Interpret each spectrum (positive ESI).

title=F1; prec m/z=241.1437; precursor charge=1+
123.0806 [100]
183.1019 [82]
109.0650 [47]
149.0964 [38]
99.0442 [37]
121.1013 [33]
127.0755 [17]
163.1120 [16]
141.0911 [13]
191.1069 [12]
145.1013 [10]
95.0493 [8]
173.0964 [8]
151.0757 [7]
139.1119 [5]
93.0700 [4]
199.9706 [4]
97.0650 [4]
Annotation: The ion is C13H21O4+. Retention 466 s.
Peaks: 191.1069: C12H15O2+ loss of CH6O2; 183.1019: C10H15O3+ loss of C3H6O; 173.0964: C12H13O+ loss of CH8O3; 163.1120: C11H15O+ loss of C2H6O3; 151.0757: C9H11O2+ loss of C4H10O2; 149.0964: C10H13O+ loss of C3H8O3; 145.1013: C11H13+ loss of C2H8O4; 141.0911: C8H13O2+; 139.1119: C9H15O+; 127.0755: C7H11O2+; 123.0806: C8H11O+; 121.1013: C9H13+; 109.0650: C7H9O+; 99.0442: C5H7O2+; 95.0493: C6H7O+; 93.0700: C7H9+

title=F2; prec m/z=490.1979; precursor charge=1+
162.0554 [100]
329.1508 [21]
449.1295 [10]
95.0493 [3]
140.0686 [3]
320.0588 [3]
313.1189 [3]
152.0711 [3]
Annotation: Not annotated. Retention 501 s.

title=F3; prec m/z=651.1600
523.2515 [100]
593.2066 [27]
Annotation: No annotation. Retention 519 s.

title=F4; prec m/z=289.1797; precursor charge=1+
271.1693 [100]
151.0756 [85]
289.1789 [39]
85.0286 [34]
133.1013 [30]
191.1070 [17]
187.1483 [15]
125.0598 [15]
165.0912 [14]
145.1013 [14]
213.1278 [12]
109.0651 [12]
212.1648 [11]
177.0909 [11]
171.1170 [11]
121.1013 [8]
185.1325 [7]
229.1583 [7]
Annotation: The ion is C18H25O3+. Retention 497 s.
Peaks: 289.1789: precursor; 271.1693: C18H23O2+ loss of H2O; 229.1583: C16H21O+ loss of C2H4O2; 213.1278: C15H17O+ loss of C3H8O2; 191.1070: C12H15O2+ loss of C6H10O; 187.1483: C14H19+; 185.1325: C14H17+; 177.0909: C11H13O2+; 171.1170: C13H15+; 165.0912: C10H13O2+; 151.0756: C9H11O2+; 145.1013: C11H13+; 133.1013: C10H13+; 125.0598: C7H9O2+; 121.1013: C9H13+; 109.0651: C7H9O+; 85.0286: C4H5O2+

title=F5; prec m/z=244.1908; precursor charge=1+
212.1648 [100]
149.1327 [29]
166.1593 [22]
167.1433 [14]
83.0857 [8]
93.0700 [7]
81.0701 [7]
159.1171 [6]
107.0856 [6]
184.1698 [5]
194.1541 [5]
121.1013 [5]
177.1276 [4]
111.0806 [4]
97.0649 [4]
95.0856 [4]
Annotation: Likely formula C13H25NO3 ([M+H]+, ion C13H26NO3+). Likely class: Fatty Acyls. Retention 495 s.
Peaks: 212.1648: C12H22NO2+ loss of CH4O; 194.1541: C12H20NO+ loss of CH6O2; 184.1698: C11H22NO+ loss of C2H4O2; 177.1276: C12H17O+ loss of CH9NO2; 167.1433: C11H19O+ loss of C2H7NO2; 166.1593: C11H20N+ loss of C2H6O3; 159.1171: C12H15+ loss of CH11NO3; 149.1327: C11H17+ loss of C2H9NO3; 121.1013: C9H13+; 111.0806: C7H11O+; 107.0856: C8H11+; 97.0649: C6H9O+; 93.0700: C7H9+; 83.0857: C6H11+; 81.0701: C6H9+

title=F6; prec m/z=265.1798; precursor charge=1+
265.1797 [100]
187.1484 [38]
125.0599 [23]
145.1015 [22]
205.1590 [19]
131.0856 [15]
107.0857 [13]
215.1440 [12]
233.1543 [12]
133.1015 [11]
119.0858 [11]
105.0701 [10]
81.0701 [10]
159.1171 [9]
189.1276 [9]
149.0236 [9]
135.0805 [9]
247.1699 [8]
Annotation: The ion is C16H25O3+. Retention 471 s.
Peaks: 265.1797: precursor; 247.1699: C16H23O2+ loss of H2O; 233.1543: C15H21O2+ loss of CH4O; 215.1440: C15H19O+ loss of CH6O2; 205.1590: C14H21O+ loss of C2H4O2; 189.1276: C13H17O+ loss of C3H8O2; 187.1484: C14H19+ loss of C2H6O3; 159.1171: C12H15+; 145.1015: C11H13+; 135.0805: C9H11O+; 133.1015: C10H13+; 131.0856: C10H11+; 125.0599: C7H9O2+; 119.0858: C9H11+; 107.0857: C8H11+; 105.0701: C8H9+; 81.0701: C6H9+

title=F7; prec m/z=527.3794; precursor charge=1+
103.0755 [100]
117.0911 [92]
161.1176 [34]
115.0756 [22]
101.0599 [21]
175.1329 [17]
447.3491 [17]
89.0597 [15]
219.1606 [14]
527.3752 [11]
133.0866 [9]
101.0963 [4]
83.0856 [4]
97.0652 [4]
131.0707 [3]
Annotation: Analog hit: PPG (8) | CC(O)COC(C)COC(C)COC(C)COC(C)COC(C)COC(C)COC(C)CO | [M+H]+ | delta +44.0262 | +C2H4O. Formula C26H54O10, [M+H]+. The formula is firmer than the structure. Retention 466 s.
Peaks: 527.3752: precursor; 175.1329: C9H19O3+; 161.1176: C8H17O3+; 117.0911: C6H13O2+; 115.0756: C6H11O2+; 103.0755: C5H11O2+; 101.0963: C6H13O+; 101.0599: C5H9O2+

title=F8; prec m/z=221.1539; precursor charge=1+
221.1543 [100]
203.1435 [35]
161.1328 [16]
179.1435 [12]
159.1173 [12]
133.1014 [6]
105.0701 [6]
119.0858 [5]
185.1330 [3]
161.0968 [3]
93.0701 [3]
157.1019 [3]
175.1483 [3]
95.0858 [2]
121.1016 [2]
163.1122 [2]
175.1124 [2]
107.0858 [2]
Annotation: The ion is C14H21O2+. Retention 490 s.
Peaks: 221.1543: precursor; 203.1435: C14H19O+ loss of H2O; 185.1330: C14H17+ loss of 2 H2O; 179.1435: C12H19O+ loss of C2H2O; 175.1483: C13H19+ loss of CH2O2; 175.1124: C12H15O+ loss of C2H6O; 163.1122: C11H15O+ loss of C3H6O; 161.1328: C12H17+ loss of C2H4O2; 161.0968: C11H13O+ loss of C3H8O; 159.1173: C12H15+ loss of C2H6O2; 157.1019: C12H13+ loss of C2H8O2; 133.1014: C10H13+ loss of C4H8O2; 121.1016: C9H13+; 119.0858: C9H11+; 107.0858: C8H11+; 105.0701: C8H9+; 95.0858: C7H11+; 93.0701: C7H9+

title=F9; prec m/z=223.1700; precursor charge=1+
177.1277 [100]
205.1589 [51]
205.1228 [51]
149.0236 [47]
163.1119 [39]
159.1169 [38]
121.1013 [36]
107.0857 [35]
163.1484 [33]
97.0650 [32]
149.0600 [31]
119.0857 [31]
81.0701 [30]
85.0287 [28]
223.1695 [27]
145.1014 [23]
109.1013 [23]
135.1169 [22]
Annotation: The ion is C14H23O2+. Retention 485 s.
Peaks: 223.1695: precursor; 205.1589: C14H21O+ loss of H2O; 177.1277: C12H17O+ loss of C2H6O; 163.1484: C12H19+ loss of C2H4O2; 163.1119: C11H15O+ loss of C3H8O; 159.1169: C12H15+ loss of C2H8O2; 145.1014: C11H13+ loss of C3H10O2; 135.1169: C10H15+ loss of C4H8O2; 121.1013: C9H13+; 119.0857: C9H11+; 109.1013: C8H13+; 107.0857: C8H11+; 97.0650: C6H9O+; 85.0287: C4H5O2+; 81.0701: C6H9+

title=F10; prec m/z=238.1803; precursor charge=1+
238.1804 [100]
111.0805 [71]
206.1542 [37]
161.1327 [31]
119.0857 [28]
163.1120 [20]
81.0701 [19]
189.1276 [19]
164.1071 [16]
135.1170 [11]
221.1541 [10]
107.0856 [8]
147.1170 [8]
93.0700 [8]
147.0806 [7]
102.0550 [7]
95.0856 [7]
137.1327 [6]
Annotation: The ion is C14H24NO2+. Retention 511 s.
Peaks: 238.1804: precursor; 221.1541: C14H21O2+ loss of NH3; 206.1542: C13H20NO+ loss of CH4O; 189.1276: C13H17O+ loss of CH7NO; 164.1071: C10H14NO+ loss of C4H10O; 163.1120: C11H15O+ loss of C3H9NO; 161.1327: C12H17+ loss of C2H7NO2; 147.1170: C11H15+ loss of C3H9NO2; 137.1327: C10H17+; 135.1170: C10H15+; 119.0857: C9H11+; 111.0805: C7H11O+; 107.0856: C8H11+; 102.0550: C4H8NO2+; 95.0856: C7H11+; 93.0700: C7H9+; 81.0701: C6H9+

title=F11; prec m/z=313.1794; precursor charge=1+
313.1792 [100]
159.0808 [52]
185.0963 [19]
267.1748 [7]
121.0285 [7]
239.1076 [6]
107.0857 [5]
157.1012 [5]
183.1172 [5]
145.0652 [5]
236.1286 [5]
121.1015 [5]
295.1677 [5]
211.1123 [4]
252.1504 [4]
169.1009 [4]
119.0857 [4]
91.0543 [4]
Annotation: The ion is C20H25O3+. Likely class: Prenol lipids. Retention 484 s.
Peaks: 313.1792: precursor; 267.1748: C19H23O+ loss of CH2O2; 239.1076: C16H15O2+ loss of C4H10O; 211.1123: C15H15O+; 185.0963: C13H13O+; 183.1172: C14H15+; 169.1009: C13H13+; 159.0808: C11H11O+; 157.1012: C12H13+; 145.0652: C10H9O+; 121.1015: C9H13+; 121.0285: C7H5O2+; 119.0857: C9H11+; 107.0857: C8H11+; 91.0543: C7H7+

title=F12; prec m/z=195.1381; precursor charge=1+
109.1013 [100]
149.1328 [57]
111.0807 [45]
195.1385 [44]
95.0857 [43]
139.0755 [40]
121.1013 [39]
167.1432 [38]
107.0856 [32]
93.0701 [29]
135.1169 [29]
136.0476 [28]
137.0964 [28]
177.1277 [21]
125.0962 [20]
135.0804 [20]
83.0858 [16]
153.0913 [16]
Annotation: The ion is C12H19O2+. Retention 508 s.
Peaks: 195.1385: precursor; 177.1277: C12H17O+ loss of H2O; 167.1432: C11H19O+ loss of CO; 153.0913: C9H13O2+ loss of C3H6; 149.1328: C11H17+ loss of CH2O2; 139.0755: C8H11O2+ loss of C4H8; 137.0964: C9H13O+ loss of C3H6O; 135.1169: C10H15+ loss of C2H4O2; 135.0804: C9H11O+ loss of C3H8O; 125.0962: C8H13O+ loss of C4H6O; 121.1013: C9H13+ loss of C3H6O2; 111.0807: C7H11O+ loss of C5H8O; 109.1013: C8H13+ loss of C4H6O2; 107.0856: C8H11+ loss of C4H8O2; 95.0857: C7H11+; 93.0701: C7H9+; 83.0858: C6H11+

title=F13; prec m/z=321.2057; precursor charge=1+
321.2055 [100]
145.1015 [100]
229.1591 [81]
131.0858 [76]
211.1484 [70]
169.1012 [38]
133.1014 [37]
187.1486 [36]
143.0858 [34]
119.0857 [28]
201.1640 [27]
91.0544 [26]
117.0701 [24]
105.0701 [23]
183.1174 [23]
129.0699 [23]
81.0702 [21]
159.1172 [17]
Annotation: The ion is C19H29O4+. Retention 501 s.
Peaks: 321.2055: precursor; 229.1591: C16H21O+ loss of C3H8O3; 211.1484: C16H19+; 201.1640: C15H21+; 187.1486: C14H19+; 169.1012: C13H13+; 159.1172: C12H15+; 145.1015: C11H13+; 143.0858: C11H11+; 133.1014: C10H13+; 131.0858: C10H11+; 129.0699: C10H9+; 119.0857: C9H11+; 117.0701: C9H9+; 105.0701: C8H9+; 91.0544: C7H7+; 81.0702: C6H9+

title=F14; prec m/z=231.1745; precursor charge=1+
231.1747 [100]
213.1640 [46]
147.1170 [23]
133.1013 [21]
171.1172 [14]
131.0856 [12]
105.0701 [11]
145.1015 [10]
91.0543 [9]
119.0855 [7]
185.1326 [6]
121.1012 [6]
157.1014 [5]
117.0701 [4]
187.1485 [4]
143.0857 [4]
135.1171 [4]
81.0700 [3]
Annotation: The ion is C16H23O+. Retention 516 s.
Peaks: 231.1747: precursor; 213.1640: C16H21+ loss of H2O; 187.1485: C14H19+ loss of C2H4O; 185.1326: C14H17+ loss of C2H6O; 171.1172: C13H15+ loss of C3H8O; 157.1014: C12H13+ loss of C4H10O; 147.1170: C11H15+ loss of C5H8O; 145.1015: C11H13+ loss of C5H10O; 143.0857: C11H11+ loss of C5H12O; 135.1171: C10H15+ loss of C6H8O; 133.1013: C10H13+ loss of C6H10O; 131.0856: C10H11+; 121.1012: C9H13+; 119.0855: C9H11+; 117.0701: C9H9+; 105.0701: C8H9+; 91.0543: C7H7+; 81.0700: C6H9+

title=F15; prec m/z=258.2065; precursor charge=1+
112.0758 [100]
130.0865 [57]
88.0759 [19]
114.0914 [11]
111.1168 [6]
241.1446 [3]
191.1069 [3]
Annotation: The ion is C14H28NO3+. Retention 491 s.
Peaks: 130.0865: C6H12NO2+; 114.0914: C6H12NO+; 112.0758: C6H10NO+; 111.1168: C8H15+; 88.0759: C4H10NO+

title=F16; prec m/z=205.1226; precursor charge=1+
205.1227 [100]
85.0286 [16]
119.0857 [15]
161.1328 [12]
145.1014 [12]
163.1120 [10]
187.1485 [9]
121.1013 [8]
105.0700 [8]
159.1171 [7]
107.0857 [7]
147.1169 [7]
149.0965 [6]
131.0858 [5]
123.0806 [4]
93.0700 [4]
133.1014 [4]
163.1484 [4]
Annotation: The ion is C13H17O2+. Retention 471 s.
Peaks: 205.1227: precursor; 163.1120: C11H15O+ loss of C2H2O; 161.1328: C12H17+ loss of CO2; 159.1171: C12H15+ loss of CH2O2; 149.0965: C10H13O+ loss of C3H4O; 147.1169: C11H15+ loss of C2H2O2; 145.1014: C11H13+ loss of C2H4O2; 133.1014: C10H13+ loss of C3H4O2; 131.0858: C10H11+ loss of C3H6O2; 123.0806: C8H11O+ loss of C5H6O; 121.1013: C9H13+ loss of C4H4O2; 119.0857: C9H11+ loss of C4H6O2; 107.0857: C8H11+ loss of C5H6O2; 105.0700: C8H9+; 93.0700: C7H9+; 85.0286: C4H5O2+

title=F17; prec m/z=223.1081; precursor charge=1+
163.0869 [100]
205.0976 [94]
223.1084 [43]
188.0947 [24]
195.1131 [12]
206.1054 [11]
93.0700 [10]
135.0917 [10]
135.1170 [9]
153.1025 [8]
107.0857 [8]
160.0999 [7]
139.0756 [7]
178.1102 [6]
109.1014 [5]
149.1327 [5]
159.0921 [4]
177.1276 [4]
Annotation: Likely formula C11H14N2O3 ([M+H]+, ion C11H15N2O3+). Retention 473 s.
Peaks: 223.1084: precursor; 206.1054: C11H14N2O2+•; 205.0976: C11H13N2O2+ loss of H2O; 195.1131: C10H15N2O2+ loss of CO; 188.0947: C11H12N2O+•; 163.0869: C9H11N2O+ loss of C2H4O2; 159.0921: C10H11N2+ loss of CH2O2 + H2O; 153.1025: C8H13N2O+ loss of C3H2O2; 139.0756: C8H11O2+ loss of C3H4N2O; 135.1170: C10H15+ loss of CN2O3; 135.0917: C8H11N2+ loss of C3H4O3; 109.1014: C8H13+; 107.0857: C8H11+; 93.0700: C7H9+

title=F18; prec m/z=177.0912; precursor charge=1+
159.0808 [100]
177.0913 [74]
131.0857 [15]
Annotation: Likely formula C11H12O2 ([M+H]+, ion C11H13O2+). Retention 473 s.
Peaks: 177.0913: precursor; 159.0808: C11H11O+ loss of H2O; 131.0857: C10H11+ loss of CH2O2

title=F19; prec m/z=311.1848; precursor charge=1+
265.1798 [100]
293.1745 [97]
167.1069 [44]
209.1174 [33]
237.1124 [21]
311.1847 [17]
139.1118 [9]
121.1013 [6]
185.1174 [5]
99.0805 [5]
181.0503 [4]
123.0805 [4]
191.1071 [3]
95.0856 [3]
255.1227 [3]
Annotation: The ion is C17H27O5+. Retention 510 s.
Peaks: 311.1847: precursor; 293.1745: C17H25O4+ loss of H2O; 265.1798: C16H25O3+ loss of CH2O2; 237.1124: C13H17O4+ loss of C4H10O; 209.1174: C12H17O3+; 185.1174: C10H17O3+; 181.0503: C9H9O4+; 167.1069: C10H15O2+; 139.1118: C9H15O+; 123.0805: C8H11O+; 121.1013: C9H13+; 99.0805: C6H11O+

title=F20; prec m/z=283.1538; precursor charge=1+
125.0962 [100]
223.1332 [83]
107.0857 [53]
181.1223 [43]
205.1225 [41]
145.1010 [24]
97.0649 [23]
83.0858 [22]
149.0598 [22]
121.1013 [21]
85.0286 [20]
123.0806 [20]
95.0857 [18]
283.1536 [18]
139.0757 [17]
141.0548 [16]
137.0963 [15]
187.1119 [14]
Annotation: The ion is C15H23O5+. Retention 478 s.
Peaks: 283.1536: precursor; 223.1332: C13H19O3+ loss of C2H4O2; 205.1225: C13H17O2+ loss of C2H6O3; 187.1119: C13H15O+ loss of C2H8O4; 181.1223: C11H17O2+; 149.0598: C9H9O2+; 145.1010: C11H13+; 141.0548: C7H9O3+; 139.0757: C8H11O2+; 137.0963: C9H13O+; 125.0962: C8H13O+; 123.0806: C8H11O+; 121.1013: C9H13+; 107.0857: C8H11+; 97.0649: C6H9O+; 95.0857: C7H11+; 85.0286: C4H5O2+; 83.0858: C6H11+

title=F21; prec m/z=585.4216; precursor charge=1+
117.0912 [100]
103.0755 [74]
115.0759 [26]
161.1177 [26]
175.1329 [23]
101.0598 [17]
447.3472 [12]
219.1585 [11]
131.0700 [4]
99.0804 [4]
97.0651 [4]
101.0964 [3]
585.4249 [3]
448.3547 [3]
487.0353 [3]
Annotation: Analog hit: PPG (9) | CC(O)COC(C)COC(C)COC(C)COC(C)COC(C)COC(C)COC(C)COC(C)CO | [M+H]+ | delta +44.0262 | +C2H4O. Likely C29H60O11, observed as [M+H]+. The scaffold is a hypothesis. Retention 504 s.
Peaks: 585.4249: precursor; 219.1585: C11H23O4+; 175.1329: C9H19O3+; 161.1177: C8H17O3+; 117.0912: C6H13O2+; 115.0759: C6H11O2+; 103.0755: C5H11O2+; 101.0964: C6H13O+; 101.0598: C5H9O2+; 99.0804: C6H11O+

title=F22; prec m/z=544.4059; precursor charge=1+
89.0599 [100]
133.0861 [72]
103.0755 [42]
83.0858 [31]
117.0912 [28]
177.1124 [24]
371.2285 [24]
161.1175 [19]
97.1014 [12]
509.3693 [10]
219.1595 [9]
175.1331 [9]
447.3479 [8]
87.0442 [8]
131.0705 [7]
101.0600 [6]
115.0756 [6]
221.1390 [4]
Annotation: Likely formula C26H54O10 ([M+NH4]+, ion C26H58NO10+). Likely class: Organooxygen compounds. Retention 468 s.
Peaks: 509.3693: C26H53O9+ loss of H2O + NH3; 371.2285: C16H35O9+; 221.1390: C10H21O5+; 219.1595: C11H23O4+; 177.1124: C8H17O4+; 175.1331: C9H19O3+; 161.1175: C8H17O3+; 133.0861: C6H13O3+; 131.0705: C6H11O3+; 117.0912: C6H13O2+; 115.0756: C6H11O2+; 103.0755: C5H11O2+; 101.0600: C5H9O2+; 97.1014: C7H13+; 89.0599: C4H9O2+; 87.0442: C4H7O2+; 83.0858: C6H11+
Candidates for C26H54O10 [M+NH4]+, with the chance of each: OCCCCCCCCCCOCCOCCOCCOCCOCCOCCOCCOCCO (in silico) 0.10; CCCCCCCCC(O)COCCOCCOCCOCCOCCOCCOCCOCCO 0.04; none of these 0.86

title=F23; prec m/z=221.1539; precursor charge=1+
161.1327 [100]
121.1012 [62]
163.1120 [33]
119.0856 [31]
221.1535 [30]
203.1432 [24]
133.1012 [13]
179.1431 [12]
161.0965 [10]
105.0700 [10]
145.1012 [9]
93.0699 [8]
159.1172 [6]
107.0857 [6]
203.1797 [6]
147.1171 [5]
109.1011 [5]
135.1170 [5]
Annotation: The ion is C14H21O2+. Retention 520 s.
Peaks: 221.1535: precursor; 203.1432: C14H19O+ loss of H2O; 179.1431: C12H19O+ loss of C2H2O; 163.1120: C11H15O+ loss of C3H6O; 161.1327: C12H17+ loss of C2H4O2; 161.0965: C11H13O+ loss of C3H8O; 159.1172: C12H15+ loss of C2H6O2; 147.1171: C11H15+ loss of C3H6O2; 145.1012: C11H13+ loss of C3H8O2; 135.1170: C10H15+ loss of C4H6O2; 133.1012: C10H13+ loss of C4H8O2; 121.1012: C9H13+; 119.0856: C9H11+; 109.1011: C8H13+; 107.0857: C8H11+; 105.0700: C8H9+; 93.0699: C7H9+

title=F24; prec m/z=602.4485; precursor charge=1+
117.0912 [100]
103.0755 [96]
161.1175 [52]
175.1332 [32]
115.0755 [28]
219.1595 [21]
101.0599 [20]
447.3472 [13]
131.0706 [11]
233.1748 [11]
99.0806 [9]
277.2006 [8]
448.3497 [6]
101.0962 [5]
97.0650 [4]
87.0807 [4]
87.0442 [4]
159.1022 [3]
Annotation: Likely formula C29H60O11 ([M+NH4]+, ion C29H64NO11+). Retention 506 s.
Peaks: 277.2006: C14H29O5+; 233.1748: C12H25O4+; 219.1595: C11H23O4+; 175.1332: C9H19O3+; 161.1175: C8H17O3+; 131.0706: C6H11O3+; 117.0912: C6H13O2+; 115.0755: C6H11O2+; 103.0755: C5H11O2+; 101.0962: C6H13O+; 101.0599: C5H9O2+; 99.0806: C6H11O+; 97.0650: C6H9O+; 87.0807: C5H11O+

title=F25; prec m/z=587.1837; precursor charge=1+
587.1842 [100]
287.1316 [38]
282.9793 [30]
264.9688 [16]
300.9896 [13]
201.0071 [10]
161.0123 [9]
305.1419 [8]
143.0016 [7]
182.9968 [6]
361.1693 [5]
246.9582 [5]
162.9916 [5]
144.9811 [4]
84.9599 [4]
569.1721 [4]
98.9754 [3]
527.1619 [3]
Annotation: Unknown. Retention 517 s.

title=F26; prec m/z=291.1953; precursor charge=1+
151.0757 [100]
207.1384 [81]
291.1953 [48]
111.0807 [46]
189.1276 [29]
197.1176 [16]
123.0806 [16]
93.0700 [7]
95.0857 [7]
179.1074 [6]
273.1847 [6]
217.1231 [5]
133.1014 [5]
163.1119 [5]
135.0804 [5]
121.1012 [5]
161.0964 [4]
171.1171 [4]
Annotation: The ion is C18H27O3+. Retention 507 s.
Peaks: 291.1953: precursor; 273.1847: C18H25O2+ loss of H2O; 217.1231: C14H17O2+ loss of C4H10O; 207.1384: C13H19O2+ loss of C5H8O; 197.1176: C11H17O3+ loss of C7H10; 189.1276: C13H17O+; 179.1074: C11H15O2+; 171.1171: C13H15+; 163.1119: C11H15O+; 161.0964: C11H13O+; 151.0757: C9H11O2+; 135.0804: C9H11O+; 133.1014: C10H13+; 123.0806: C8H11O+; 121.1012: C9H13+; 111.0807: C7H11O+; 95.0857: C7H11+; 93.0700: C7H9+

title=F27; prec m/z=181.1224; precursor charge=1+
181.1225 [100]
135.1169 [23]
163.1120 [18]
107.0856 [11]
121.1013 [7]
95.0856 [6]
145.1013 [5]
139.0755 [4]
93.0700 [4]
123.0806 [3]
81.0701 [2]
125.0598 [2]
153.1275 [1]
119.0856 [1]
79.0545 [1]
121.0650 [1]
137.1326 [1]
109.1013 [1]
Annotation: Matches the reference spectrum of Dihydroactinidiolide. Formula C11H16O2, ion [M+H]+, structure CC1(C)CCCC2(C)OC(=O)C=C12. (Organoheterocyclic compounds / Benzofurans). Retention 470 s.
Peaks: 181.1225: precursor; 163.1120: C11H15O+ loss of H2O; 153.1275: C10H17O+ loss of CO; 145.1013: C11H13+ loss of 2 H2O; 139.0755: C8H11O2+ loss of C3H6; 137.1326: C10H17+ loss of CO2; 135.1169: C10H15+ loss of CH2O2; 125.0598: C7H9O2+ loss of C4H8; 123.0806: C8H11O+ loss of C3H6O; 121.1013: C9H13+ loss of C2H4O2; 121.0650: C8H9O+ loss of C3H8O; 119.0856: C9H11+ loss of C2H6O2; 109.1013: C8H13+ loss of C3H4O2; 107.0856: C8H11+ loss of C3H6O2; 95.0856: C7H11+ loss of C4H6O2; 93.0700: C7H9+ loss of C4H8O2; 81.0701: C6H9+; 79.0545: C6H7+

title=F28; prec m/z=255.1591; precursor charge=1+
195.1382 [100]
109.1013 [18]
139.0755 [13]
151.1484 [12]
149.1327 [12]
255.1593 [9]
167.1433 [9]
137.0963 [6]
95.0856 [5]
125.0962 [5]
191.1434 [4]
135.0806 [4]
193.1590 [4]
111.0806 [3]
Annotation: The ion is C14H23O4+. Retention 506 s.
Peaks: 255.1593: precursor; 195.1382: C12H19O2+ loss of C2H4O2; 191.1434: C13H19O+ loss of CH2O2 + H2O; 167.1433: C11H19O+ loss of C3H4O3; 151.1484: C11H19+; 149.1327: C11H17+; 139.0755: C8H11O2+; 137.0963: C9H13O+; 125.0962: C8H13O+; 109.1013: C8H13+; 95.0856: C7H11+

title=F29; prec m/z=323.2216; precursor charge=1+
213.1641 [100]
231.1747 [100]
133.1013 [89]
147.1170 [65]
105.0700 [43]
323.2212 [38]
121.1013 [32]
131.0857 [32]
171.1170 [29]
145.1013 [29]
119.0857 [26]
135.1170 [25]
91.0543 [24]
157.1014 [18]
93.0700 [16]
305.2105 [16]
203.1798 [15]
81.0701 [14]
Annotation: The ion is C19H31O4+. Retention 516 s.
Peaks: 323.2212: precursor; 305.2105: C19H29O3+ loss of H2O; 231.1747: C16H23O+ loss of C3H8O3; 213.1641: C16H21+; 203.1798: C15H23+; 171.1170: C13H15+; 157.1014: C12H13+; 147.1170: C11H15+; 145.1013: C11H13+; 135.1170: C10H15+; 133.1013: C10H13+; 131.0857: C10H11+; 121.1013: C9H13+; 119.0857: C9H11+; 105.0700: C8H9+; 93.0700: C7H9+; 91.0543: C7H7+; 81.0701: C6H9+

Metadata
Sample origin: Pseudo-nitzschia hasleana
Instrument: Q-Exactive
Study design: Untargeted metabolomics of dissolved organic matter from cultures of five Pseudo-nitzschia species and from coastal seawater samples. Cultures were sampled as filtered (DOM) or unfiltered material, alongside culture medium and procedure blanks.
Run details: extract: filtered (DOM); material: culture dissolved organic matter
Data set: Pseudonitzschia Metabolomes
Tags: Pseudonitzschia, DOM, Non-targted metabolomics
